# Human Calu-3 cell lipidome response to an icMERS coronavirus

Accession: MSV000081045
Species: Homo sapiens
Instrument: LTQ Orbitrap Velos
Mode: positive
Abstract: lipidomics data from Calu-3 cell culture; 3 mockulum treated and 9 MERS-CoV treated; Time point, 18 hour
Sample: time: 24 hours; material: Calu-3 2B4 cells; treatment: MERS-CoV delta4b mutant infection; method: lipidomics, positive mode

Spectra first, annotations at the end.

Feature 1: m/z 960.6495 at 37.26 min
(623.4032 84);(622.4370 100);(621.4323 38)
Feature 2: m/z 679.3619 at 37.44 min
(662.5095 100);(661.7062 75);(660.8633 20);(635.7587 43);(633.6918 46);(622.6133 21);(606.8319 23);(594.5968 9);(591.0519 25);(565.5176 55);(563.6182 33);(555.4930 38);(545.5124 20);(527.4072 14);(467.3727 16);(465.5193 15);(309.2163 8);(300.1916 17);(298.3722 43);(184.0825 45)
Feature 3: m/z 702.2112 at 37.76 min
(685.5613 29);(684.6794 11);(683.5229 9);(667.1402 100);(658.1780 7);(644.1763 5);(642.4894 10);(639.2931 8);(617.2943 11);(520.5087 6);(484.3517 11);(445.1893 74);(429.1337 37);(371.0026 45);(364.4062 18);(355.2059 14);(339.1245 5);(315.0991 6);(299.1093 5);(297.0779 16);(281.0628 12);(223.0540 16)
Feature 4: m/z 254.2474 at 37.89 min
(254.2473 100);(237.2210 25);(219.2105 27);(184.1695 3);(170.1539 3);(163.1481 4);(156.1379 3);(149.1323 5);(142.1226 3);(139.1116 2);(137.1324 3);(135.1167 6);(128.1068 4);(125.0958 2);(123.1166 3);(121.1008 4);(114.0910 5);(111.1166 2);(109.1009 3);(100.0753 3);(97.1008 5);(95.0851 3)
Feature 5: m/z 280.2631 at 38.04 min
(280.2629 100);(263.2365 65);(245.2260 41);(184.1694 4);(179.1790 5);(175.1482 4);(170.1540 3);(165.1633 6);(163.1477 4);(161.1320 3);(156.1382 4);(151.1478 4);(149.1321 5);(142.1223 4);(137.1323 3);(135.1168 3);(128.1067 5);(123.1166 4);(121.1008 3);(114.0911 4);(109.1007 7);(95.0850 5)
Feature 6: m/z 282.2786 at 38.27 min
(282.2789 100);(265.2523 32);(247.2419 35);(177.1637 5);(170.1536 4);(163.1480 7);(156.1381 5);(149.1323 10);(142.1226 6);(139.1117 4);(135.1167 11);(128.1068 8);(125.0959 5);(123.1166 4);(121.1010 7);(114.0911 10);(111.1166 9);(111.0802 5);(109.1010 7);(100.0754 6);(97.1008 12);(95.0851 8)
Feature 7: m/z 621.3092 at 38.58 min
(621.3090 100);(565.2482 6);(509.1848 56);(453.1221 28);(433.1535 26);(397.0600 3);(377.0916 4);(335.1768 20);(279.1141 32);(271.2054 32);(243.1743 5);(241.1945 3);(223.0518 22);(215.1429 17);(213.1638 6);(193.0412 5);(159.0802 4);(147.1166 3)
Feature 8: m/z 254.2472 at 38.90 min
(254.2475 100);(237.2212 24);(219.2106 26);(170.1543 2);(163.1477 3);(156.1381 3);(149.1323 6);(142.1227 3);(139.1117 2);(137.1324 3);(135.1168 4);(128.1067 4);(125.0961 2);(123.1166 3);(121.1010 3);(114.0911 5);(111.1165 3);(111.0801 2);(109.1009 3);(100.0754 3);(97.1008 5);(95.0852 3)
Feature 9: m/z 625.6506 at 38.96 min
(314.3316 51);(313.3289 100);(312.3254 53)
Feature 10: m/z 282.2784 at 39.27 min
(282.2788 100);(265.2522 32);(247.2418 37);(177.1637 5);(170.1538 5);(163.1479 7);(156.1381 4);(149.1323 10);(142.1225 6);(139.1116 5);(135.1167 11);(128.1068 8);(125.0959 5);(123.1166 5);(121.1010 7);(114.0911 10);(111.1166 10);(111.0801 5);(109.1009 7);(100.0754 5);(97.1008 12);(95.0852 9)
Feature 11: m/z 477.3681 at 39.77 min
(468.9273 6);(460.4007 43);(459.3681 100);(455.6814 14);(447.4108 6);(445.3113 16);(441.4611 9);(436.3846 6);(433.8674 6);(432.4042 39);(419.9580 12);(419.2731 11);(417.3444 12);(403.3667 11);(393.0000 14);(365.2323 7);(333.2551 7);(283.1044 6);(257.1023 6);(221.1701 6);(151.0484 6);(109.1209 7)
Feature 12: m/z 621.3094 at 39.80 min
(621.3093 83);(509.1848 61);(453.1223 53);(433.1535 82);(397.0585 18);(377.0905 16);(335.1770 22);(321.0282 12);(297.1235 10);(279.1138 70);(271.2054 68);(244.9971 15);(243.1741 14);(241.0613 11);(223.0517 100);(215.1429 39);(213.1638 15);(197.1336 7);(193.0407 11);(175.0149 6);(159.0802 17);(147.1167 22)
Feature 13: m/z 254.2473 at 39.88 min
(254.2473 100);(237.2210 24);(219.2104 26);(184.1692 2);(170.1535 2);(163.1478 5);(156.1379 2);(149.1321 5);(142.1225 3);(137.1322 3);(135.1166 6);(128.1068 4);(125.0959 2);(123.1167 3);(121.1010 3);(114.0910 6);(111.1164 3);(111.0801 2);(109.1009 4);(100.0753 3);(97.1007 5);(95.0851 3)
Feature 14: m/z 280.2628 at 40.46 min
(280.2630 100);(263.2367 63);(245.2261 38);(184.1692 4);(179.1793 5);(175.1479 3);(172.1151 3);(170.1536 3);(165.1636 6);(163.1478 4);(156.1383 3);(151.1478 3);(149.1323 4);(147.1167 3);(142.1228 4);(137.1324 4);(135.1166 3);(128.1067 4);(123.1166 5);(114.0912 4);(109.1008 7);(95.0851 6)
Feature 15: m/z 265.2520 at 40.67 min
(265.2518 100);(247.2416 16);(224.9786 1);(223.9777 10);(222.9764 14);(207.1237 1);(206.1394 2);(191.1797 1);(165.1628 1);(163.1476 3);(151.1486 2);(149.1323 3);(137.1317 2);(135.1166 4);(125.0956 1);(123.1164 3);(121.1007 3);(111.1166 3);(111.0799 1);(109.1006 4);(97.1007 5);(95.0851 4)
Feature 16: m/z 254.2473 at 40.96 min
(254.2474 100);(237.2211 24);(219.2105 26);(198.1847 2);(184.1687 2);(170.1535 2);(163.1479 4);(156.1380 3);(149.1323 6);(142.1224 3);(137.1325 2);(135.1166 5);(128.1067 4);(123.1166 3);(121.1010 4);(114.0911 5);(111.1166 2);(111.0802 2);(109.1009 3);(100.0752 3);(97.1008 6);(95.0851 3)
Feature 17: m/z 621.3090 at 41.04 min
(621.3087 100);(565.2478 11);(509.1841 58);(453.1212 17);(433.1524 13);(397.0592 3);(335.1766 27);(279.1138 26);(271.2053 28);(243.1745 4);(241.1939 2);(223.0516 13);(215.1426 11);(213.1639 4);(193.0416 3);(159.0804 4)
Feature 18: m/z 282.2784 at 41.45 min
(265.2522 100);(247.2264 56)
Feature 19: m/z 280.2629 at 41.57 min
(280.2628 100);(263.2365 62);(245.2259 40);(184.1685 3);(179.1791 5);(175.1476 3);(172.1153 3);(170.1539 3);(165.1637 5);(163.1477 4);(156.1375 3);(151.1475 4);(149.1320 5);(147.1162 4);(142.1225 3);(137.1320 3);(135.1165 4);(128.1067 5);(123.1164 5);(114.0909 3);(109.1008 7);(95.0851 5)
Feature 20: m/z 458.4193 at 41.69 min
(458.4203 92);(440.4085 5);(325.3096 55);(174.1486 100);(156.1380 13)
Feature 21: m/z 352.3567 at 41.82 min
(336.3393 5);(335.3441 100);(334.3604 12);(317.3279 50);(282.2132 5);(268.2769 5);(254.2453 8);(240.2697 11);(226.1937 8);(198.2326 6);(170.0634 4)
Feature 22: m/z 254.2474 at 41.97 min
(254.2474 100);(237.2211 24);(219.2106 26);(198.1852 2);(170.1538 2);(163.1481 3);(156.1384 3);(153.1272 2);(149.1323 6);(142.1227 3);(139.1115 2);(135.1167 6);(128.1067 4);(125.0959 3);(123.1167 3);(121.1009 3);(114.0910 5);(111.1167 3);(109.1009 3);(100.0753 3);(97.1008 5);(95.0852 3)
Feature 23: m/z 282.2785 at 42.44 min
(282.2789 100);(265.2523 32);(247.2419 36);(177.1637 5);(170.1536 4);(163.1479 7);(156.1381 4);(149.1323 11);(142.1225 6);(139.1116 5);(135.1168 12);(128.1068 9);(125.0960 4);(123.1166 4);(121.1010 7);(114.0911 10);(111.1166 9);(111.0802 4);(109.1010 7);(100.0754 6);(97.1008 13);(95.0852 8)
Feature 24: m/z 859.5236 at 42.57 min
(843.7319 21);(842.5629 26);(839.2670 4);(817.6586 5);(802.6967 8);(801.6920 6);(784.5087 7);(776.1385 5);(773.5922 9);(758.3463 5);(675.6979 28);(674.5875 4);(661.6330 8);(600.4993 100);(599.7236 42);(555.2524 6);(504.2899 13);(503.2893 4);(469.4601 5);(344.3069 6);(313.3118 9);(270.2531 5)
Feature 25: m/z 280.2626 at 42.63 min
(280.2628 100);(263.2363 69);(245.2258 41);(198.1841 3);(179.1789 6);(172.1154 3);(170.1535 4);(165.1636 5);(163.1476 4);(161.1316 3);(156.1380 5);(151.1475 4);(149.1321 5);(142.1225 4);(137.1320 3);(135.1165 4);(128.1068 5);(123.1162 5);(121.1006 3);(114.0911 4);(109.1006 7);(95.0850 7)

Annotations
1 (960.6495): No annotation.
2 (679.3619): Not annotated.
3 (702.2112): No confident match or formula.
4 (254.2474): C16H32NO+; most likely C16H31NO as [M+H]+. No structure assigned. Class: Fatty Acyls.
Peak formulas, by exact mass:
- 254.2473: C16H32NO+ precursor
- 237.2210: C16H29O+ (NH3 lost)
- 219.2105: C16H27+ (H2O + NH3 lost)
- 184.1695: C11H22NO+ (C5H10 lost)
- 170.1539: C10H20NO+ (C6H12 lost)
- 156.1379: C9H18NO+ (C7H14 lost)
- 142.1226: C8H16NO+ (C8H16 lost)
- 139.1116: C9H15O+ (C7H17N lost)
- 137.1324: C10H17+ (C6H15NO lost)
- 135.1167: C10H15+ (C6H17NO lost)
- 128.1068: C7H14NO+ (C9H18 lost)
- 125.0958: C8H13O+ (C8H19N lost)
- 123.1166: C9H15+ (C7H17NO lost)
- 121.1008: C9H13+ (C7H19NO lost)
- 114.0910: C6H12NO+ (C10H20 lost)
- 111.1166: C8H15+ (C8H17NO lost)
- 109.1009: C8H13+ (C8H19NO lost)
- 100.0753: C5H10NO+ (C11H22 lost)
- 97.1008: C7H13+ (C9H19NO lost)
- 95.0851: C7H11+ (C9H21NO lost)
5 (280.2631): Ion formula C18H34NO+; adduct and structure open. (p = 1.00).
Peak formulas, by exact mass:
- 280.2629: C18H34NO+ precursor
- 263.2365: C18H31O+ (NH3 lost)
- 245.2260: C18H29+ (H2O + NH3 lost)
- 184.1694: C11H22NO+ (C7H12 lost)
- 179.1790: C13H23+ (C5H11NO lost)
- 170.1540: C10H20NO+ (C8H14 lost)
- 165.1633: C12H21+ (C6H13NO lost)
- 163.1477: C12H19+ (C6H15NO lost)
- 156.1382: C9H18NO+ (C9H16 lost)
- 151.1478: C11H19+ (C7H15NO lost)
- 149.1321: C11H17+ (C7H17NO lost)
- 142.1223: C8H16NO+ (C10H18 lost)
- 137.1323: C10H17+ (C8H17NO lost)
- 135.1168: C10H15+ (C8H19NO lost)
- 128.1067: C7H14NO+ (C11H20 lost)
- 123.1166: C9H15+ (C9H19NO lost)
- 121.1008: C9H13+ (C9H21NO lost)
- 114.0911: C6H12NO+ (C12H22 lost)
- 109.1007: C8H13+ (C10H21NO lost)
- 95.0850: C7H11+ (C11H23NO lost)
6 (282.2786): FA 18:1 amide, C18H35NO, [M+H]+ (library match).
Peak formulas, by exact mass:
- 282.2789: C18H36NO+ precursor
- 265.2523: C18H33O+ (NH3 lost)
- 247.2419: C18H31+ (H2O + NH3 lost)
- 170.1536: C10H20NO+ (C8H16 lost)
- 156.1381: C9H18NO+ (C9H18 lost)
- 149.1323: C11H17+ (C7H19NO lost)
- 142.1226: C8H16NO+ (C10H20 lost)
- 139.1117: C9H15O+ (C9H21N lost)
- 135.1167: C10H15+ (C8H21NO lost)
- 128.1068: C7H14NO+ (C11H22 lost)
- 125.0959: C8H13O+ (C10H23N lost)
- 123.1166: C9H15+ (C9H21NO lost)
- 121.1010: C9H13+ (C9H23NO lost)
- 114.0911: C6H12NO+ (C12H24 lost)
- 111.1166: C8H15+ (C10H21NO lost)
- 111.0802: C7H11O+ (C11H25N lost)
- 109.1010: C8H13+ (C10H23NO lost)
- 100.0754: C5H10NO+ (C13H26 lost)
- 97.1008: C7H13+ (C11H23NO lost)
- 95.0851: C7H11+ (C11H25NO lost)
7 (621.3092): C33H51O7P2+; most likely C33H50O7P2 as [M+H]+. No structure assigned.
Ranked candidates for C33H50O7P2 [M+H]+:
- CC(C)(C)c1ccc(OP2OCC3(CO2)COP(=O)(Oc2ccc(C(C)(C)C)cc2C(C)(C)C)OC3)c(C(C)(C)C)c1 30%
- CC(C)(C)c1ccc(OP2(=O)OCC3(CO2)COP(=O)(c2ccc(C(C)(C)C)cc2C(C)(C)C)OC3)c(C(C)(C)C)c1 (in silico) 4%
- other 66%
Peak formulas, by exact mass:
- 621.3090: C33H51O7P2+ precursor
- 565.2482: C29H43O7P2+ (C4H8 lost)
- 509.1848: C25H35O7P2+ (C8H16 lost)
- 453.1221: C21H27O7P2+ (C12H24 lost)
- 433.1535: C19H31O7P2+ (C14H20 lost)
- 397.0600: C17H19O7P2+
- 377.0916: C15H23O7P2+
- 335.1768: C19H28O3P+
- 279.1141: C15H20O3P+
- 271.2054: C19H27O+
- 243.1743: C17H23O+
- 241.1945: C18H25+
- 223.0518: C11H12O3P+
- 215.1429: C15H19O+
- 213.1638: C16H21+
- 159.0802: C11H11O+
- 147.1166: C11H15+
8 (254.2472): C16H32NO+; most likely C16H31NO as [M+H]+. No structure assigned. Class: Fatty Acyls.
Peak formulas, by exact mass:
- 254.2475: C16H32NO+ precursor
- 237.2212: C16H29O+ (NH3 lost)
- 219.2106: C16H27+ (H2O + NH3 lost)
- 170.1543: C10H20NO+ (C6H12 lost)
- 156.1381: C9H18NO+ (C7H14 lost)
- 142.1227: C8H16NO+ (C8H16 lost)
- 139.1117: C9H15O+ (C7H17N lost)
- 137.1324: C10H17+ (C6H15NO lost)
- 135.1168: C10H15+ (C6H17NO lost)
- 128.1067: C7H14NO+ (C9H18 lost)
- 125.0961: C8H13O+ (C8H19N lost)
- 123.1166: C9H15+ (C7H17NO lost)
- 121.1010: C9H13+ (C7H19NO lost)
- 114.0911: C6H12NO+ (C10H20 lost)
- 111.1165: C8H15+ (C8H17NO lost)
- 111.0801: C7H11O+ (C9H21N lost)
- 109.1009: C8H13+ (C8H19NO lost)
- 100.0754: C5H10NO+ (C11H22 lost)
- 97.1008: C7H13+ (C9H19NO lost)
- 95.0852: C7H11+ (C9H21NO lost)
9 (625.6506): Unassigned.
10 (282.2784): [M+H]+ of FA 18:1 amide, C18H35NO; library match, given at the level the spectrum supports.
Peak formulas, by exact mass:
- 282.2788: C18H36NO+ precursor
- 265.2522: C18H33O+ (NH3 lost)
- 247.2418: C18H31+ (H2O + NH3 lost)
- 170.1538: C10H20NO+ (C8H16 lost)
- 156.1381: C9H18NO+ (C9H18 lost)
- 149.1323: C11H17+ (C7H19NO lost)
- 142.1225: C8H16NO+ (C10H20 lost)
- 139.1116: C9H15O+ (C9H21N lost)
- 135.1167: C10H15+ (C8H21NO lost)
- 128.1068: C7H14NO+ (C11H22 lost)
- 125.0959: C8H13O+ (C10H23N lost)
- 123.1166: C9H15+ (C9H21NO lost)
- 121.1010: C9H13+ (C9H23NO lost)
- 114.0911: C6H12NO+ (C12H24 lost)
- 111.1166: C8H15+ (C10H21NO lost)
- 111.0801: C7H11O+ (C11H25N lost)
- 109.1009: C8H13+ (C10H23NO lost)
- 100.0754: C5H10NO+ (C13H26 lost)
- 97.1008: C7H13+ (C11H23NO lost)
- 95.0852: C7H11+ (C11H25NO lost)
11 (477.3681): No confident match or formula.
12 (621.3094): C33H51O7P2+; most likely C33H50O7P2 as [M+H]+. No structure assigned.
Ranked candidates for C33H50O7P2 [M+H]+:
- CC(C)(C)c1ccc(OP2OCC3(CO2)COP(=O)(Oc2ccc(C(C)(C)C)cc2C(C)(C)C)OC3)c(C(C)(C)C)c1 30%
- CC(C)(C)c1ccc(OP2(=O)OCC3(CO2)COP(=O)(c2ccc(C(C)(C)C)cc2C(C)(C)C)OC3)c(C(C)(C)C)c1 (in silico) 4%
- other 66%
Peak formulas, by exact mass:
- 621.3093: C33H51O7P2+ precursor
- 509.1848: C25H35O7P2+ (C8H16 lost)
- 453.1223: C21H27O7P2+ (C12H24 lost)
- 433.1535: C19H31O7P2+ (C14H20 lost)
- 397.0585: C17H19O7P2+
- 377.0905: C15H23O7P2+
- 335.1770: C19H28O3P+
- 321.0282: C11H15O7P2+
- 297.1235: C15H22O4P+
- 279.1138: C15H20O3P+
- 271.2054: C19H27O+
- 244.9971: C5H11O7P2+
- 243.1741: C17H23O+
- 241.0613: C11H14O4P+
- 223.0517: C11H12O3P+
- 215.1429: C15H19O+
- 213.1638: C16H21+
- 175.0149: C6H8O4P+
- 159.0802: C11H11O+
- 147.1167: C11H15+
13 (254.2473): C16H32NO+; most likely C16H31NO as [M+H]+. No structure assigned. (p = 0.91).
Peak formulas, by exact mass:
- 254.2473: C16H32NO+ precursor
- 237.2210: C16H29O+ (NH3 lost)
- 219.2104: C16H27+ (H2O + NH3 lost)
- 184.1692: C11H22NO+ (C5H10 lost)
- 170.1535: C10H20NO+ (C6H12 lost)
- 156.1379: C9H18NO+ (C7H14 lost)
- 142.1225: C8H16NO+ (C8H16 lost)
- 137.1322: C10H17+ (C6H15NO lost)
- 135.1166: C10H15+ (C6H17NO lost)
- 128.1068: C7H14NO+ (C9H18 lost)
- 125.0959: C8H13O+ (C8H19N lost)
- 123.1167: C9H15+ (C7H17NO lost)
- 121.1010: C9H13+ (C7H19NO lost)
- 114.0910: C6H12NO+ (C10H20 lost)
- 111.1164: C8H15+ (C8H17NO lost)
- 111.0801: C7H11O+ (C9H21N lost)
- 109.1009: C8H13+ (C8H19NO lost)
- 100.0753: C5H10NO+ (C11H22 lost)
- 97.1007: C7H13+ (C9H19NO lost)
- 95.0851: C7H11+ (C9H21NO lost)
14 (280.2628): Ion formula C18H34NO+; adduct and structure open. Class: Fatty Acyls.
Peak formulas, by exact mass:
- 280.2630: C18H34NO+ precursor
- 263.2367: C18H31O+ (NH3 lost)
- 245.2261: C18H29+ (H2O + NH3 lost)
- 184.1692: C11H22NO+ (C7H12 lost)
- 179.1793: C13H23+ (C5H11NO lost)
- 170.1536: C10H20NO+ (C8H14 lost)
- 165.1636: C12H21+ (C6H13NO lost)
- 163.1478: C12H19+ (C6H15NO lost)
- 156.1383: C9H18NO+ (C9H16 lost)
- 151.1478: C11H19+ (C7H15NO lost)
- 149.1323: C11H17+ (C7H17NO lost)
- 147.1167: C11H15+ (C7H19NO lost)
- 142.1228: C8H16NO+ (C10H18 lost)
- 137.1324: C10H17+ (C8H17NO lost)
- 135.1166: C10H15+ (C8H19NO lost)
- 128.1067: C7H14NO+ (C11H20 lost)
- 123.1166: C9H15+ (C9H19NO lost)
- 114.0912: C6H12NO+ (C12H22 lost)
- 109.1008: C8H13+ (C10H21NO lost)
- 95.0851: C7H11+ (C11H23NO lost)
15 (265.2520): Ion formula C18H33O+; adduct and structure open.
Peak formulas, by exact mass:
- 265.2518: C18H33O+ precursor
- 247.2416: C18H31+ (H2O lost)
- 191.1797: C14H23+ (C4H10O lost)
- 165.1628: C12H21+ (C6H12O lost)
- 163.1476: C12H19+ (C6H14O lost)
- 151.1486: C11H19+ (C7H14O lost)
- 149.1323: C11H17+ (C7H16O lost)
- 137.1317: C10H17+ (C8H16O lost)
- 135.1166: C10H15+ (C8H18O lost)
- 125.0956: C8H13O+ (C10H20 lost)
- 123.1164: C9H15+ (C9H18O lost)
- 121.1007: C9H13+ (C9H20O lost)
- 111.1166: C8H15+ (C10H18O lost)
- 111.0799: C7H11O+ (C11H22 lost)
- 109.1006: C8H13+ (C10H20O lost)
- 97.1007: C7H13+ (C11H20O lost)
- 95.0851: C7H11+ (C11H22O lost)
16 (254.2473): C16H32NO+; most likely C16H31NO as [M+H]+. No structure assigned.
Peak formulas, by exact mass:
- 254.2474: C16H32NO+ precursor
- 237.2211: C16H29O+ (NH3 lost)
- 219.2105: C16H27+ (H2O + NH3 lost)
- 198.1847: C12H24NO+ (C4H8 lost)
- 184.1687: C11H22NO+ (C5H10 lost)
- 170.1535: C10H20NO+ (C6H12 lost)
- 156.1380: C9H18NO+ (C7H14 lost)
- 142.1224: C8H16NO+ (C8H16 lost)
- 137.1325: C10H17+ (C6H15NO lost)
- 135.1166: C10H15+ (C6H17NO lost)
- 128.1067: C7H14NO+ (C9H18 lost)
- 123.1166: C9H15+ (C7H17NO lost)
- 121.1010: C9H13+ (C7H19NO lost)
- 114.0911: C6H12NO+ (C10H20 lost)
- 111.1166: C8H15+ (C8H17NO lost)
- 111.0802: C7H11O+ (C9H21N lost)
- 109.1009: C8H13+ (C8H19NO lost)
- 100.0752: C5H10NO+ (C11H22 lost)
- 97.1008: C7H13+ (C9H19NO lost)
- 95.0851: C7H11+ (C9H21NO lost)
17 (621.3090): C33H51O7P2+; most likely C33H50O7P2 as [M+H]+. No structure assigned. (p = 0.96).
Ranked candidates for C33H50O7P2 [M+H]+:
- CC(C)(C)c1ccc(OP2OCC3(CO2)COP(=O)(Oc2ccc(C(C)(C)C)cc2C(C)(C)C)OC3)c(C(C)(C)C)c1 30%
- CC(C)(C)c1ccc(OP2(=O)OCC3(CO2)COP(=O)(c2ccc(C(C)(C)C)cc2C(C)(C)C)OC3)c(C(C)(C)C)c1 (in silico) 4%
- other 66%
Peak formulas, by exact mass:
- 621.3087: C33H51O7P2+ precursor
- 565.2478: C29H43O7P2+ (C4H8 lost)
- 509.1841: C25H35O7P2+ (C8H16 lost)
- 453.1212: C21H27O7P2+ (C12H24 lost)
- 433.1524: C19H31O7P2+ (C14H20 lost)
- 397.0592: C17H19O7P2+
- 335.1766: C19H28O3P+
- 279.1138: C15H20O3P+
- 271.2053: C19H27O+
- 243.1745: C17H23O+
- 241.1939: C18H25+
- 223.0516: C11H12O3P+
- 215.1426: C15H19O+
- 213.1639: C16H21+
- 159.0804: C11H11O+
18 (282.2784): Ion formula C18H36NO+; adduct and structure open. (p = 0.97).
Peak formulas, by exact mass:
- 265.2522: C18H33O+ (NH3 lost)
19 (280.2629): Ion formula C18H34NO+; adduct and structure open. Class: Fatty Acyls.
Peak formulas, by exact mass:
- 280.2628: C18H34NO+ precursor
- 263.2365: C18H31O+ (NH3 lost)
- 245.2259: C18H29+ (H2O + NH3 lost)
- 184.1685: C11H22NO+ (C7H12 lost)
- 179.1791: C13H23+ (C5H11NO lost)
- 170.1539: C10H20NO+ (C8H14 lost)
- 165.1637: C12H21+ (C6H13NO lost)
- 163.1477: C12H19+ (C6H15NO lost)
- 156.1375: C9H18NO+ (C9H16 lost)
- 151.1475: C11H19+ (C7H15NO lost)
- 149.1320: C11H17+ (C7H17NO lost)
- 147.1162: C11H15+ (C7H19NO lost)
- 142.1225: C8H16NO+ (C10H18 lost)
- 137.1320: C10H17+ (C8H17NO lost)
- 135.1165: C10H15+ (C8H19NO lost)
- 128.1067: C7H14NO+ (C11H20 lost)
- 123.1164: C9H15+ (C9H19NO lost)
- 114.0909: C6H12NO+ (C12H22 lost)
- 109.1008: C8H13+ (C10H21NO lost)
- 95.0851: C7H11+ (C11H23NO lost)
20 (458.4193): C27H56NO4+; most likely C27H55NO4 as [M+H]+. No structure assigned.
Ranked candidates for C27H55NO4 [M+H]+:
- CCCCCCCCCCCCCCCCCC(=O)OC(C)CN(CC(C)O)CC(C)O (in silico) 10%
- other 90%
Peak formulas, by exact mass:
- 458.4203: C27H56NO4+ precursor
- 440.4085: C27H54NO3+ (H2O lost)
- 325.3096: C21H41O2+ (C6H15NO2 lost)
- 174.1486: C9H20NO2+
- 156.1380: C9H18NO+
21 (352.3567): Unassigned.
22 (254.2474): C16H32NO+; most likely C16H31NO as [M+H]+. No structure assigned. (p = 0.91).
Peak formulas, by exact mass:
- 254.2474: C16H32NO+ precursor
- 237.2211: C16H29O+ (NH3 lost)
- 219.2106: C16H27+ (H2O + NH3 lost)
- 198.1852: C12H24NO+ (C4H8 lost)
- 170.1538: C10H20NO+ (C6H12 lost)
- 156.1384: C9H18NO+ (C7H14 lost)
- 153.1272: C10H17O+ (C6H15N lost)
- 142.1227: C8H16NO+ (C8H16 lost)
- 139.1115: C9H15O+ (C7H17N lost)
- 135.1167: C10H15+ (C6H17NO lost)
- 128.1067: C7H14NO+ (C9H18 lost)
- 125.0959: C8H13O+ (C8H19N lost)
- 123.1167: C9H15+ (C7H17NO lost)
- 121.1009: C9H13+ (C7H19NO lost)
- 114.0910: C6H12NO+ (C10H20 lost)
- 111.1167: C8H15+ (C8H17NO lost)
- 109.1009: C8H13+ (C8H19NO lost)
- 100.0753: C5H10NO+ (C11H22 lost)
- 97.1008: C7H13+ (C9H19NO lost)
- 95.0852: C7H11+ (C9H21NO lost)
23 (282.2785): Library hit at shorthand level: FA 18:1 amide | C18H35NO | [M+H]+. The chain is known only by its carbons and double bonds.
Peak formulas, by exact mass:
- 282.2789: C18H36NO+ precursor
- 265.2523: C18H33O+ (NH3 lost)
- 247.2419: C18H31+ (H2O + NH3 lost)
- 170.1536: C10H20NO+ (C8H16 lost)
- 156.1381: C9H18NO+ (C9H18 lost)
- 149.1323: C11H17+ (C7H19NO lost)
- 142.1225: C8H16NO+ (C10H20 lost)
- 139.1116: C9H15O+ (C9H21N lost)
- 135.1168: C10H15+ (C8H21NO lost)
- 128.1068: C7H14NO+ (C11H22 lost)
- 125.0960: C8H13O+ (C10H23N lost)
- 123.1166: C9H15+ (C9H21NO lost)
- 121.1010: C9H13+ (C9H23NO lost)
- 114.0911: C6H12NO+ (C12H24 lost)
- 111.1166: C8H15+ (C10H21NO lost)
- 111.0802: C7H11O+ (C11H25N lost)
- 109.1010: C8H13+ (C10H23NO lost)
- 100.0754: C5H10NO+ (C13H26 lost)
- 97.1008: C7H13+ (C11H23NO lost)
- 95.0852: C7H11+ (C11H25NO lost)
24 (859.5236): Unknown.
25 (280.2626): Ion formula C18H34NO+; adduct and structure open. Class: Fatty Acyls. (p = 1.00).
Peak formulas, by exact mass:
- 280.2628: C18H34NO+ precursor
- 263.2363: C18H31O+ (NH3 lost)
- 245.2258: C18H29+ (H2O + NH3 lost)
- 198.1841: C12H24NO+ (C6H10 lost)
- 179.1789: C13H23+ (C5H11NO lost)
- 170.1535: C10H20NO+ (C8H14 lost)
- 165.1636: C12H21+ (C6H13NO lost)
- 163.1476: C12H19+ (C6H15NO lost)
- 156.1380: C9H18NO+ (C9H16 lost)
- 151.1475: C11H19+ (C7H15NO lost)
- 149.1321: C11H17+ (C7H17NO lost)
- 142.1225: C8H16NO+ (C10H18 lost)
- 137.1320: C10H17+ (C8H17NO lost)
- 135.1165: C10H15+ (C8H19NO lost)
- 128.1068: C7H14NO+ (C11H20 lost)
- 123.1162: C9H15+ (C9H19NO lost)
- 121.1006: C9H13+ (C9H21NO lost)
- 114.0911: C6H12NO+ (C12H22 lost)
- 109.1006: C8H13+ (C10H21NO lost)
- 95.0850: C7H11+ (C11H23NO lost)
